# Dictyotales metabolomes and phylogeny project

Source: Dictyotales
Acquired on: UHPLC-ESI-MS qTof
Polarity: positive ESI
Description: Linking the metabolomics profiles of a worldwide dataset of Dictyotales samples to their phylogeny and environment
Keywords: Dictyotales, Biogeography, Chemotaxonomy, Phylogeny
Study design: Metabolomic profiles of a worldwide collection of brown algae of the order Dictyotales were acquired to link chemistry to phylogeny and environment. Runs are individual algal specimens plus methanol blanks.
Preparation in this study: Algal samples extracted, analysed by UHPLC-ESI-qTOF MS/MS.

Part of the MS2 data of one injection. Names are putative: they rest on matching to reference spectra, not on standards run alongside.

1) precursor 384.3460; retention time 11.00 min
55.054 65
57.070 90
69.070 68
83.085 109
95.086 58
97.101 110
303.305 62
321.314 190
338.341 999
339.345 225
Likely formula C23H45NO3 ([M+H]+, ion C23H46NO3+).
Candidates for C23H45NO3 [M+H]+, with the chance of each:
23-amino-23-oxotricosanoic acid, NC(=O)CCCCCCCCCCCCCCCCCCCCCC(=O)O, p=9%
2-amino-8-oxotricosanoic acid, CCCCCCCCCCCCCCCC(=O)CCCCCC(N)C(=O)O, p=5%
something else, p=86%
Peak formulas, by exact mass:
m/z 55.054 C4H7+
m/z 57.070 C4H9+
m/z 69.070 C5H9+
m/z 83.085 C6H11+
m/z 95.086 C7H11+
m/z 97.101 C7H13+
m/z 303.305 C22H39+ loss of CH7NO3
m/z 321.314 C22H41O+ loss of CH5NO2
m/z 338.341 C22H44NO+ loss of CH2O2

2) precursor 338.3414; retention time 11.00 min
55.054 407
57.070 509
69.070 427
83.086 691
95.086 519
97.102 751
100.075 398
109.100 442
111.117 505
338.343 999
C22H43NO, seen as [M+H]+: FA 22:1 amide. The chain is known only by its carbons and double bonds. Belongs to fatty acid amide. Possibly an in-source product of 1.
Peak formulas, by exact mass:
m/z 55.054 C4H7+
m/z 57.070 C4H9+
m/z 69.070 C5H9+
m/z 83.086 C6H11+
m/z 95.086 C7H11+
m/z 97.102 C7H13+
m/z 100.075 C5H10NO+
m/z 109.100 C8H13+
m/z 111.117 C8H15+
m/z 338.343 C22H44NO+ (precursor)

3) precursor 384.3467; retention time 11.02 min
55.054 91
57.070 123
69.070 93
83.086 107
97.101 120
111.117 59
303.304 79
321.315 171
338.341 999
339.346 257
Likely formula C23H45NO3 ([M+H]+, ion C23H46NO3+). Likely class: Fatty Acyls.
Peak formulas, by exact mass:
m/z 55.054 C4H7+
m/z 57.070 C4H9+
m/z 69.070 C5H9+
m/z 83.086 C6H11+
m/z 97.101 C7H13+
m/z 111.117 C8H15+
m/z 303.304 C22H39+ loss of CH7NO3
m/z 321.315 C22H41O+ loss of CH5NO2
m/z 338.341 C22H44NO+ loss of CH2O2

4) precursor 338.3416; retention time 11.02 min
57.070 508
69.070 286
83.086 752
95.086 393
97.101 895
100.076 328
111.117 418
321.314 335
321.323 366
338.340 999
Ion formula C22H44NO+; adduct and structure open. Likely class: Fatty Acyls.
Peak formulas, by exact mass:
m/z 57.070 C4H9+
m/z 69.070 C5H9+
m/z 83.086 C6H11+
m/z 95.086 C7H11+
m/z 97.101 C7H13+
m/z 100.076 C5H10NO+
m/z 111.117 C8H15+
m/z 321.314 C22H41O+ loss of NH3
m/z 338.340 C22H44NO+ (precursor)

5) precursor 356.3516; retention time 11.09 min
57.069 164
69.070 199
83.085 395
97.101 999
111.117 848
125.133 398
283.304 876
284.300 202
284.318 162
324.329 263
Ion formula C22H46NO2+; adduct and structure open.
Candidates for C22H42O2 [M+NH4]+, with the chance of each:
Phytyl acetate, CC(=O)OCC=C(C)CCCC(C)CCCC(C)CCCC(C)C, p=16%
something else, p=84%
Peak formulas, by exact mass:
m/z 57.069 C4H9+
m/z 69.070 C5H9+
m/z 83.085 C6H11+
m/z 97.101 C7H13+
m/z 111.117 C8H15+
m/z 125.133 C9H17+

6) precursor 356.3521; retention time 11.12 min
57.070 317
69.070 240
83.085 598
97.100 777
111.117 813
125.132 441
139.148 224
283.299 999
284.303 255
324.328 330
Ion formula C22H46NO2+; adduct and structure open.
Candidates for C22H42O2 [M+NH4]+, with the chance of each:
Phytyl acetate, CC(=O)OCC=C(C)CCCC(C)CCCC(C)CCCC(C)C, p=16%
something else, p=84%
Peak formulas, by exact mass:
m/z 57.070 C4H9+
m/z 69.070 C5H9+
m/z 83.085 C6H11+
m/z 97.100 C7H13+
m/z 111.117 C8H15+
m/z 125.132 C9H17+
m/z 139.148 C10H19+
m/z 283.299 C19H39O+ loss of C3H7NO

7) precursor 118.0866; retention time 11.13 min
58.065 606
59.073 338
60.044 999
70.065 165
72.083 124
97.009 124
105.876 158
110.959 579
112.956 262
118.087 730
Ion formula C5H12NO2+; adduct and structure open.
Peak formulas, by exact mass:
m/z 58.065 C3H8N+ loss of C2H4O2
m/z 60.044 C2H6NO+ loss of C3H6O
m/z 70.065 C4H8N+ loss of CH4O2
m/z 118.087 C5H12NO2+ (precursor)

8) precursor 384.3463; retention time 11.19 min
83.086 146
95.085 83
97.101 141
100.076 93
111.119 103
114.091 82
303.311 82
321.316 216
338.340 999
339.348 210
Likely formula C23H45NO3 ([M+H]+, ion C23H46NO3+).
Peak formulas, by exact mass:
m/z 83.086 C6H11+
m/z 95.085 C7H11+
m/z 97.101 C7H13+
m/z 100.076 C5H10NO+
m/z 114.091 C6H12NO+
m/z 321.316 C22H41O+ loss of CH5NO2
m/z 338.340 C22H44NO+ loss of CH2O2

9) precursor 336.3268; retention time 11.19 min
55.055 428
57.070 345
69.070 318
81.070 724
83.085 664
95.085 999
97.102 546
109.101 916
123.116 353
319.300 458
Likely formula C22H41NO ([M+H]+, ion C22H42NO+).
Peak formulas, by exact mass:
m/z 55.055 C4H7+
m/z 57.070 C4H9+
m/z 69.070 C5H9+
m/z 81.070 C6H9+
m/z 83.085 C6H11+
m/z 95.085 C7H11+
m/z 97.102 C7H13+
m/z 109.101 C8H13+
m/z 123.116 C9H15+
m/z 319.300 C22H39O+ loss of NH3

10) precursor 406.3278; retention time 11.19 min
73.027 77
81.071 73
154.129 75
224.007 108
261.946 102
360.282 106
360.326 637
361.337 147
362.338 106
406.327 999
Likely formula C23H45NO3 ([M+Na]+, ion C23H45NNaO3+). This ion alone may not settle the call.
Peak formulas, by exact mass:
m/z 360.326 C22H43NNaO+ loss of CH2O2
m/z 362.338 C22H45NNaO+ loss of CO2

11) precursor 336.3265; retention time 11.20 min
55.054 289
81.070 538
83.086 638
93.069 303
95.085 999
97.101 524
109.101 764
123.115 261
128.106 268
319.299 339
Likely formula C22H41NO ([M+H]+, ion C22H42NO+).
Peak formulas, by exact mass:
m/z 55.054 C4H7+
m/z 81.070 C6H9+
m/z 83.086 C6H11+
m/z 93.069 C7H9+
m/z 95.085 C7H11+
m/z 97.101 C7H13+
m/z 109.101 C8H13+
m/z 319.299 C22H39O+ loss of NH3

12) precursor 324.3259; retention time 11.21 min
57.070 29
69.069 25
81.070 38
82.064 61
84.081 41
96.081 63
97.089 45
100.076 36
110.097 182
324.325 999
Tentative composition C21H42NO+.
Peak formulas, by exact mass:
m/z 57.070 C4H9+
m/z 69.069 C5H9+
m/z 81.070 C6H9+
m/z 82.064 C5H8N+
m/z 84.081 C5H10N+
m/z 96.081 C6H10N+
m/z 100.076 C5H10NO+
m/z 110.097 C7H12N+
m/z 324.325 C21H42NO+ (precursor)

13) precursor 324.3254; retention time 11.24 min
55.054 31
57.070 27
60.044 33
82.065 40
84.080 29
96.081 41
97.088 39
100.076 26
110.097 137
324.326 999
Tentative composition C21H42NO+.
Peak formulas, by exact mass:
m/z 55.054 C4H7+
m/z 57.070 C4H9+
m/z 60.044 C2H6NO+
m/z 82.065 C5H8N+
m/z 84.080 C5H10N+
m/z 96.081 C6H10N+
m/z 100.076 C5H10NO+
m/z 110.097 C7H12N+
m/z 324.326 C21H42NO+ (precursor)

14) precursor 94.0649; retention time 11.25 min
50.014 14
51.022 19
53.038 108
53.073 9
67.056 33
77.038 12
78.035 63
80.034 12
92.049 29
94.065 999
Ion formula C6H8N+; adduct and structure open. Likely class: Pyridines and derivatives.
Peak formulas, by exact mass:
m/z 50.014 C4H2+•
m/z 51.022 C4H3+ loss of C2H5N
m/z 53.038 C4H5+ loss of C2H3N
m/z 78.035 C5H4N+ loss of CH4
m/z 94.065 C6H8N+ (precursor)

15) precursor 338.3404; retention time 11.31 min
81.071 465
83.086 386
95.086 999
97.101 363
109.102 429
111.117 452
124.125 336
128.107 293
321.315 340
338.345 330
Ion formula C22H44NO+; adduct and structure open.
Peak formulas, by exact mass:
m/z 81.071 C6H9+
m/z 83.086 C6H11+
m/z 95.086 C7H11+
m/z 97.101 C7H13+
m/z 109.102 C8H13+
m/z 111.117 C8H15+
m/z 128.107 C7H14NO+
m/z 321.315 C22H41O+ loss of NH3
m/z 338.345 C22H44NO+ (precursor)

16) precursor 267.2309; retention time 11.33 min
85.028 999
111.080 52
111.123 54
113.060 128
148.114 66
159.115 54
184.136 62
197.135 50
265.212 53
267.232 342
Ion formula C17H31O2+; adduct and structure open.
Candidates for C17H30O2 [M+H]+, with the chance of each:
Hydroprene, CCOC(=O)C=C(C)C=CCC(C)CCCC(C)C, p=46%
something else, p=54%
Peak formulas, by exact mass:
m/z 85.028 C4H5O2+
m/z 111.080 C7H11O+
m/z 113.060 C6H9O2+
m/z 267.232 C17H31O2+ (precursor)

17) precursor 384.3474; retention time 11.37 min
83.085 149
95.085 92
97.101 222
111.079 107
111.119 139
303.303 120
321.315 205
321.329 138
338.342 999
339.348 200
Likely formula C23H45NO3 ([M+H]+, ion C23H46NO3+).
Peak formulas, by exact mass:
m/z 83.085 C6H11+
m/z 95.085 C7H11+
m/z 97.101 C7H13+
m/z 111.079 C7H11O+
m/z 321.315 C22H41O+ loss of CH5NO2
m/z 338.342 C22H44NO+ loss of CH2O2

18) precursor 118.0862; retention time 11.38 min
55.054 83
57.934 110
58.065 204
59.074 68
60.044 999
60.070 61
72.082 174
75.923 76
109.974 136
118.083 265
Ion formula C5H12NO2+; adduct and structure open.
Peak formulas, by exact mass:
m/z 55.054 C4H7+ loss of CH5NO2
m/z 58.065 C3H8N+ loss of C2H4O2
m/z 60.044 C2H6NO+ loss of C3H6O
m/z 72.082 C4H10N+ loss of CH2O2

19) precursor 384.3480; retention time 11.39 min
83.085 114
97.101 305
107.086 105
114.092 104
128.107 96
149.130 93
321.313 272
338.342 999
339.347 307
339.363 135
Ion formula C23H46NO3+; adduct and structure open.
Peak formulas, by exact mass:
m/z 83.085 C6H11+
m/z 97.101 C7H13+
m/z 107.086 C8H11+
m/z 114.092 C6H12NO+
m/z 128.107 C7H14NO+
m/z 338.342 C22H44NO+ loss of CH2O2

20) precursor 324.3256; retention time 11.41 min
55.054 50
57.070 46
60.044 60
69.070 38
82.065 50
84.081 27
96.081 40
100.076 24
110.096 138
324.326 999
Tentative composition C21H42NO+.
Peak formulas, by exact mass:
m/z 55.054 C4H7+
m/z 57.070 C4H9+
m/z 60.044 C2H6NO+
m/z 69.070 C5H9+
m/z 82.065 C5H8N+
m/z 84.081 C5H10N+
m/z 96.081 C6H10N+
m/z 100.076 C5H10NO+
m/z 110.096 C7H12N+
m/z 324.326 C21H42NO+ (precursor)

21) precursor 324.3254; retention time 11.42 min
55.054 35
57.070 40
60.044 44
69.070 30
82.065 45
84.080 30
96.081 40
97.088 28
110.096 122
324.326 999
Tentative composition C21H42NO+.
Peak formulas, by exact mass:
m/z 55.054 C4H7+
m/z 57.070 C4H9+
m/z 60.044 C2H6NO+
m/z 69.070 C5H9+
m/z 82.065 C5H8N+
m/z 84.080 C5H10N+
m/z 96.081 C6H10N+
m/z 110.096 C7H12N+
m/z 324.326 C21H42NO+ (precursor)

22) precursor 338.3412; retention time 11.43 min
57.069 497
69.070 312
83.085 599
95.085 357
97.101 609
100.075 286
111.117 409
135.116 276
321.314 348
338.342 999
[M+H]+ of FA 22:1 amide, C22H43NO; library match, given at the level the spectrum supports. (fatty acid amide) Co-elutes with 17, which gives this ion as a fragment: possibly formed in the source.
Peak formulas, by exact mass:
m/z 57.069 C4H9+
m/z 69.070 C5H9+
m/z 83.085 C6H11+
m/z 95.085 C7H11+
m/z 97.101 C7H13+
m/z 100.075 C5H10NO+
m/z 111.117 C8H15+
m/z 135.116 C10H15+
m/z 321.314 C22H41O+ loss of NH3
m/z 338.342 C22H44NO+ (precursor)

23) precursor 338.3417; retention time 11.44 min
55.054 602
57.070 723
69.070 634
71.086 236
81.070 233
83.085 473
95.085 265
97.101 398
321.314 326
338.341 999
C22H43NO, seen as [M+H]+: FA 22:1 amide. Double-bond position and branching are not determined. (fatty acid amide) Possibly an in-source product of 19.
Peak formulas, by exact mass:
m/z 55.054 C4H7+
m/z 57.070 C4H9+
m/z 69.070 C5H9+
m/z 71.086 C5H11+
m/z 81.070 C6H9+
m/z 83.085 C6H11+
m/z 95.085 C7H11+
m/z 97.101 C7H13+
m/z 321.314 C22H41O+ loss of NH3
m/z 338.341 C22H44NO+ (precursor)

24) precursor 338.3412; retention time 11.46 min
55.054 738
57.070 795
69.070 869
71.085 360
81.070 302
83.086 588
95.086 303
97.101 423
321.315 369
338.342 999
[M+H]+ of FA 22:1 amide, C22H43NO; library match, given at the level the spectrum supports. The chain is known only by its carbons and double bonds. Compound class: fatty acid amide. Possibly an in-source product of 19.
Peak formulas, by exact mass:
m/z 55.054 C4H7+
m/z 57.070 C4H9+
m/z 69.070 C5H9+
m/z 71.085 C5H11+
m/z 81.070 C6H9+
m/z 83.086 C6H11+
m/z 95.086 C7H11+
m/z 97.101 C7H13+
m/z 321.315 C22H41O+ loss of NH3
m/z 338.342 C22H44NO+ (precursor)

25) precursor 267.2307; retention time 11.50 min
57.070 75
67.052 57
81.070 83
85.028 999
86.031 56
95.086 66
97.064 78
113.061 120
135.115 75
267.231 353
Ion formula C17H31O2+; adduct and structure open.
Candidates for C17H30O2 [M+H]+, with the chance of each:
Hydroprene, CCOC(=O)C=C(C)C=CCC(C)CCCC(C)C, p=46%
something else, p=54%
Peak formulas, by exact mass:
m/z 57.070 C4H9+
m/z 81.070 C6H9+
m/z 85.028 C4H5O2+
m/z 95.086 C7H11+
m/z 267.231 C17H31O2+ (precursor)

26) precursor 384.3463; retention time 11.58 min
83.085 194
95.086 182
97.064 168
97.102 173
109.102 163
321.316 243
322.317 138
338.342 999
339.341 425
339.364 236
Ion formula C23H46NO3+; adduct and structure open.
Peak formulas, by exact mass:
m/z 83.085 C6H11+
m/z 95.086 C7H11+
m/z 97.064 C6H9O+
m/z 97.102 C7H13+
m/z 109.102 C8H13+
m/z 321.316 C22H41O+ loss of CH5NO2
m/z 338.342 C22H44NO+ loss of CH2O2

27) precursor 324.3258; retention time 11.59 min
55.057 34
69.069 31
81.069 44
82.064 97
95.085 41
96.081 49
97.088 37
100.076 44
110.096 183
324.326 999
Tentative composition C21H42NO+.
Peak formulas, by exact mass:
m/z 69.069 C5H9+
m/z 81.069 C6H9+
m/z 82.064 C5H8N+
m/z 95.085 C7H11+
m/z 96.081 C6H10N+
m/z 100.076 C5H10NO+
m/z 110.096 C7H12N+
m/z 324.326 C21H42NO+ (precursor)

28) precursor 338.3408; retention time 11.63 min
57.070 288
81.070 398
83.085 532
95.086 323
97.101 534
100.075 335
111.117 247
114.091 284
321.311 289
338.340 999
Ion formula C22H44NO+; adduct and structure open. Likely class: Fatty Acyls. Possibly formed in the source.
Peak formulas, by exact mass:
m/z 57.070 C4H9+
m/z 81.070 C6H9+
m/z 83.085 C6H11+
m/z 95.086 C7H11+
m/z 97.101 C7H13+
m/z 100.075 C5H10NO+
m/z 111.117 C8H15+
m/z 114.091 C6H12NO+
m/z 338.340 C22H44NO+ (precursor)

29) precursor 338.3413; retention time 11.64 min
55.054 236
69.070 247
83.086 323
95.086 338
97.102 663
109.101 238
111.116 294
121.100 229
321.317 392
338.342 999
Ion formula C22H44NO+; adduct and structure open. Likely class: Fatty Acyls. Possibly formed in the source.
Peak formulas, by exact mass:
m/z 55.054 C4H7+
m/z 69.070 C5H9+
m/z 83.086 C6H11+
m/z 95.086 C7H11+
m/z 97.102 C7H13+
m/z 109.101 C8H13+
m/z 111.116 C8H15+
m/z 321.317 C22H41O+ loss of NH3
m/z 338.342 C22H44NO+ (precursor)

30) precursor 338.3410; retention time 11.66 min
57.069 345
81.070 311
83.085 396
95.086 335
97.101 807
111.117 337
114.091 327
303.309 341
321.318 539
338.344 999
Ion formula C22H44NO+; adduct and structure open. Likely class: Fatty Acyls. Possibly formed in the source.
Peak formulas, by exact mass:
m/z 57.069 C4H9+
m/z 81.070 C6H9+
m/z 83.085 C6H11+
m/z 95.086 C7H11+
m/z 97.101 C7H13+
m/z 111.117 C8H15+
m/z 114.091 C6H12NO+
m/z 338.344 C22H44NO+ (precursor)

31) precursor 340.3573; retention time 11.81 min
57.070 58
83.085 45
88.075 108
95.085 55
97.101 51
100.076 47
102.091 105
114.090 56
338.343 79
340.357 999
Likely formula C22H45NO ([M+H]+, ion C22H46NO+).
Candidates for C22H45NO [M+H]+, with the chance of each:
Docosanamide, CCCCCCCCCCCCCCCCCCCCCC(N)=O, p=43%
something else, p=57%
Peak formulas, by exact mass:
m/z 57.070 C4H9+
m/z 83.085 C6H11+
m/z 88.075 C4H10NO+
m/z 95.085 C7H11+
m/z 97.101 C7H13+
m/z 100.076 C5H10NO+
m/z 102.091 C5H12NO+
m/z 114.090 C6H12NO+
m/z 340.357 C22H46NO+ (precursor)

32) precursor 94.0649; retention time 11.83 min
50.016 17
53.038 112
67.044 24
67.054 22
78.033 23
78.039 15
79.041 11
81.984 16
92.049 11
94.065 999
Ion formula C6H8N+; adduct and structure open. Likely class: Pyridines and derivatives.
Peak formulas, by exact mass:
m/z 50.016 C4H2+•
m/z 53.038 C4H5+ loss of C2H3N
m/z 67.054 C5H7+ loss of HCN
m/z 78.033 C5H4N+ loss of CH4
m/z 94.065 C6H8N+ (precursor)

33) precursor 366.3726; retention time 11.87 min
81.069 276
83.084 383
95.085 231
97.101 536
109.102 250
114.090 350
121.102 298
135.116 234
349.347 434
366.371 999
Likely formula C24H47NO ([M+H]+, ion C24H48NO+). Likely class: Fatty Acyls.
Peak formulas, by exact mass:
m/z 81.069 C6H9+
m/z 95.085 C7H11+
m/z 97.101 C7H13+
m/z 109.102 C8H13+
m/z 121.102 C9H13+
m/z 135.116 C10H15+
m/z 349.347 C24H45O+ loss of NH3
m/z 366.371 C24H48NO+ (precursor)

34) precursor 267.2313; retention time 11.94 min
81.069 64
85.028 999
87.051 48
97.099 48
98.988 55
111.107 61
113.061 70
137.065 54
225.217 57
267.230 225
Ion formula C17H31O2+; adduct and structure open.
Candidates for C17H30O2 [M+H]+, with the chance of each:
Hydroprene, CCOC(=O)C=C(C)C=CCC(C)CCCC(C)C, p=32%
tridecyl but-3-ynoate, C#CCC(=O)OCCCCCCCCCCCCC, p=5%
5-hexyl-4-oxoundec-2-enal, CCCCCCC(CCCCCC)C(=O)C=CC=O, p=4%
something else, p=59%
Peak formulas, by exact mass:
m/z 81.069 C6H9+
m/z 85.028 C4H5O2+
m/z 113.061 C6H9O2+
m/z 267.230 C17H31O2+ (precursor)

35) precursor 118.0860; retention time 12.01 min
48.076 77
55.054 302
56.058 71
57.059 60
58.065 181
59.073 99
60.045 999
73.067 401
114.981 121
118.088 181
Ion formula C5H12NO2+; adduct and structure open.
Peak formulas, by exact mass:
m/z 55.054 C4H7+ loss of CH5NO2
m/z 58.065 C3H8N+ loss of C2H4O2
m/z 60.045 C2H6NO+ loss of C3H6O
m/z 118.088 C5H12NO2+ (precursor)

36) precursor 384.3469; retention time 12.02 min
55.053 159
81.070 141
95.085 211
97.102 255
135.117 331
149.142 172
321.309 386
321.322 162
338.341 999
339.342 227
Ion formula C23H46NO3+; adduct and structure open.
Peak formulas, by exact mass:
m/z 55.053 C4H7+
m/z 81.070 C6H9+
m/z 95.085 C7H11+
m/z 97.102 C7H13+
m/z 135.117 C10H15+
m/z 338.341 C22H44NO+ loss of CH2O2

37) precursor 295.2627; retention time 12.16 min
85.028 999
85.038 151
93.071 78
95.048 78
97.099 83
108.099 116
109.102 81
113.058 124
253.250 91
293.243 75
Ion formula C19H35O2+; adduct and structure open.
Candidates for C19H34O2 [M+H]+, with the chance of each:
6-methyl-2-tridecyl-2,3-dihydropyran-4-one, CCCCCCCCCCCCCC1CC(=O)C=C(C)O1, p=6%
butan-2-yl (2E,4E)-3,7,11-trimethyldodeca-2,4-dienoate, CCC(C)OC(=O)C=C(C)C=CCC(C)CCCC(C)C, p=5%
something else, p=89%
Peak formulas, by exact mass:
m/z 85.028 C4H5O2+

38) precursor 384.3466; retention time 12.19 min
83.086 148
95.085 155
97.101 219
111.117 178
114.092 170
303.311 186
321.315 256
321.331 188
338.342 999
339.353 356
Ion formula C23H46NO3+; adduct and structure open.
Peak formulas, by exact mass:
m/z 83.086 C6H11+
m/z 95.085 C7H11+
m/z 97.101 C7H13+
m/z 111.117 C8H15+
m/z 114.092 C6H12NO+
m/z 321.315 C22H41O+ loss of CH5NO2
m/z 338.342 C22H44NO+ loss of CH2O2
